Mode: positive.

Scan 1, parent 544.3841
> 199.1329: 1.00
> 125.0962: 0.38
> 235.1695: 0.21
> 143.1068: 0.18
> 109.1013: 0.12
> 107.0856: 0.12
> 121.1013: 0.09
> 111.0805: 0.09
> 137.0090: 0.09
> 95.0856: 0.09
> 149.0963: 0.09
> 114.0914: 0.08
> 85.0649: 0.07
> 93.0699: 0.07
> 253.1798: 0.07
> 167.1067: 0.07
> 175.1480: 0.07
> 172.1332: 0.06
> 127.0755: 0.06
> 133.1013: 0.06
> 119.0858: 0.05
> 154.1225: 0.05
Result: Ion C29H54NO8+, likely [M+NH4]+ of C29H50O8; structure open. Retention 10.8 min.
Peak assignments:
  m/z 85.0649 C5H9O+
  m/z 93.0699 C7H9+
  m/z 95.0856 C7H11+
  m/z 107.0856 C8H11+
  m/z 109.1013 C8H13+
  m/z 111.0805 C7H11O+
  m/z 119.0858 C9H11+
  m/z 121.1013 C9H13+
  m/z 125.0962 C8H13O+
  m/z 127.0755 C7H11O2+
  m/z 133.1013 C10H13+
  m/z 137.0090 C3H5O6+
  m/z 143.1068 C8H15O2+
  m/z 149.0963 C10H13O+
  m/z 154.1225 C9H16NO+
  m/z 167.1067 C10H15O2+
  m/z 172.1332 C9H18NO2+
  m/z 175.1480 C13H19+
  m/z 199.1329 C11H19O3+
  m/z 235.1695 C15H23O2+
  m/z 253.1798 C15H25O3+

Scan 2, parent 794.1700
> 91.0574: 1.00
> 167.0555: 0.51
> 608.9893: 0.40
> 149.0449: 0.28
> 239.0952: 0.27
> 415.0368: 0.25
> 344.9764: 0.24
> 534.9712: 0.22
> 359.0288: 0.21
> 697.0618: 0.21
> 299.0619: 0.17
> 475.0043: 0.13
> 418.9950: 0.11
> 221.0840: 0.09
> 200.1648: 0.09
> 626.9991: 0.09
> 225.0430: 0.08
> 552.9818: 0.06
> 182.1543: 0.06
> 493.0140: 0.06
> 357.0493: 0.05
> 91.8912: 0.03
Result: No confident match or formula. Retention 11.1 min.

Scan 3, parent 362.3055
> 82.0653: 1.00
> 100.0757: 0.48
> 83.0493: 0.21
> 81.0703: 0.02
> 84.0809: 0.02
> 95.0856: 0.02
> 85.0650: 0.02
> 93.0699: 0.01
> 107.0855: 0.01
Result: The ion is C23H40NO2+. Retention 11.2 min.
Peak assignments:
  m/z 82.0653 C5H8N+
  m/z 83.0493 C5H7O+
  m/z 100.0757 C5H10NO+

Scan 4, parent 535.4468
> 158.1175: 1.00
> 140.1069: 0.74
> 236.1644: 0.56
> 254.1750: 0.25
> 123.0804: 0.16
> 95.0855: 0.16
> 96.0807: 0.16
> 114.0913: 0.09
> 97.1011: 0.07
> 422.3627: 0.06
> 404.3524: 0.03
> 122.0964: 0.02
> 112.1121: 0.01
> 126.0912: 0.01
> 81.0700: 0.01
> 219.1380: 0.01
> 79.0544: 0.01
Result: The ion is C32H59N2O4+. Retention 11.4 min.
Peak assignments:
  m/z 95.0855 C7H11+
  m/z 96.0807 C6H10N+
  m/z 97.1011 C7H13+
  m/z 114.0913 C6H12NO+
  m/z 123.0804 C8H11O+
  m/z 140.1069 C8H14NO+
  m/z 158.1175 C8H16NO2+
  m/z 236.1644 C14H22NO2+
  m/z 254.1750 C14H24NO3+
  m/z 422.3627 C26H48NO3+

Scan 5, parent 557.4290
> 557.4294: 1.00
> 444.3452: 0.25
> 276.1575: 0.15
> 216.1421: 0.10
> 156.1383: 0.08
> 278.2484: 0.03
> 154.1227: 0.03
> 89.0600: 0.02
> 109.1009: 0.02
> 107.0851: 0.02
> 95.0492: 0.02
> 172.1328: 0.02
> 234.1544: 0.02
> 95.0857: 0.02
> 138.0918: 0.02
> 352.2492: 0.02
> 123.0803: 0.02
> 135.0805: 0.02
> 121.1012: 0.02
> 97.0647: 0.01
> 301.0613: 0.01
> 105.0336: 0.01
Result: The ion is C32H58N2NaO4+. This ion alone may not settle the call. Retention 11.4 min.
Peak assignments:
  m/z 95.0492 C6H7O+
  m/z 95.0857 C7H11+
  m/z 97.0647 C6H9O+
  m/z 105.0336 C7H5O+
  m/z 107.0851 C8H11+
  m/z 109.1009 C8H13+
  m/z 121.1012 C9H13+
  m/z 123.0803 C8H11O+
  m/z 135.0805 C9H11O+
  m/z 138.0918 C8H12NO+
  m/z 154.1227 C9H16NO+
  m/z 156.1383 C9H18NO+
  m/z 172.1328 C9H18NO2+
  m/z 276.1575 C14H23NNaO3+
  m/z 278.2484 C18H32NO+
  m/z 352.2492 C20H34NO4+
  m/z 444.3452 C26H47NNaO3+
  m/z 557.4294 C32H58N2NaO4+ precursor

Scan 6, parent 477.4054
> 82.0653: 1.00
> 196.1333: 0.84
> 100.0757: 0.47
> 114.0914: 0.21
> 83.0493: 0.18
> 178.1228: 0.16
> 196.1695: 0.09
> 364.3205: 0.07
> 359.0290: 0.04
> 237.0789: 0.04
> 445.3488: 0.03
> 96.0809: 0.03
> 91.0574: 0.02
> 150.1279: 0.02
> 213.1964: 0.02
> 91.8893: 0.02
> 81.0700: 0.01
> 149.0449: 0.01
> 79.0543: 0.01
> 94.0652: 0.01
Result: The ion is C29H53N2O3+. This ion alone may not settle the call. Retention 11.4 min.
Peak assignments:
  m/z 82.0653 C5H8N+
  m/z 83.0493 C5H7O+
  m/z 100.0757 C5H10NO+
  m/z 114.0914 C6H12NO+
  m/z 178.1228 C11H16NO+
  m/z 196.1333 C11H18NO2+
  m/z 196.1695 C12H22NO+
  m/z 364.3205 C23H42NO2+

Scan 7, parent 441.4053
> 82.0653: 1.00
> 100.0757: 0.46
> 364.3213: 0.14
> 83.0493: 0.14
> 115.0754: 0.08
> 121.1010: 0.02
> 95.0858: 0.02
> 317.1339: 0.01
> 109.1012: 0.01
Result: Best ion formula, uncertain: C26H53N2O3+. Retention 11.5 min.
Peak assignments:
  m/z 82.0653 C5H8N+
  m/z 83.0493 C5H7O+
  m/z 100.0757 C5H10NO+
  m/z 115.0754 C6H11O2+
  m/z 364.3213 C23H42NO2+

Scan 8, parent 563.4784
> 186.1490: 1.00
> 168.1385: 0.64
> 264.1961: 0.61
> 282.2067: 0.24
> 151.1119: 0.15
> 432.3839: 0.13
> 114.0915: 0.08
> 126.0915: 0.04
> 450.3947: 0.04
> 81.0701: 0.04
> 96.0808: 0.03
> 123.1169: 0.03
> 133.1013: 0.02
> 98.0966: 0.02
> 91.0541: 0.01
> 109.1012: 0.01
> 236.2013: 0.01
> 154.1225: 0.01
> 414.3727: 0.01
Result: Best ion formula, uncertain: C34H63N2O4+. Retention 11.6 min.
Peak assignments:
  m/z 114.0915 C6H12NO+
  m/z 126.0915 C7H12NO+
  m/z 151.1119 C10H15O+
  m/z 168.1385 C10H18NO+
  m/z 186.1490 C10H20NO2+
  m/z 264.1961 C16H26NO2+
  m/z 282.2067 C16H28NO3+
  m/z 432.3839 C28H50NO2+

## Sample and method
Source given for the study: environmental samples
Acquired on: Q Exactive
Study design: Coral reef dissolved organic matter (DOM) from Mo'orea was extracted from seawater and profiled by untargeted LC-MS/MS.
Method: Q Exactive LC-MS/MS, PPL extract
Material: seawater DOM (PPL extract)
Setting: coral reef, Mo'orea
Title: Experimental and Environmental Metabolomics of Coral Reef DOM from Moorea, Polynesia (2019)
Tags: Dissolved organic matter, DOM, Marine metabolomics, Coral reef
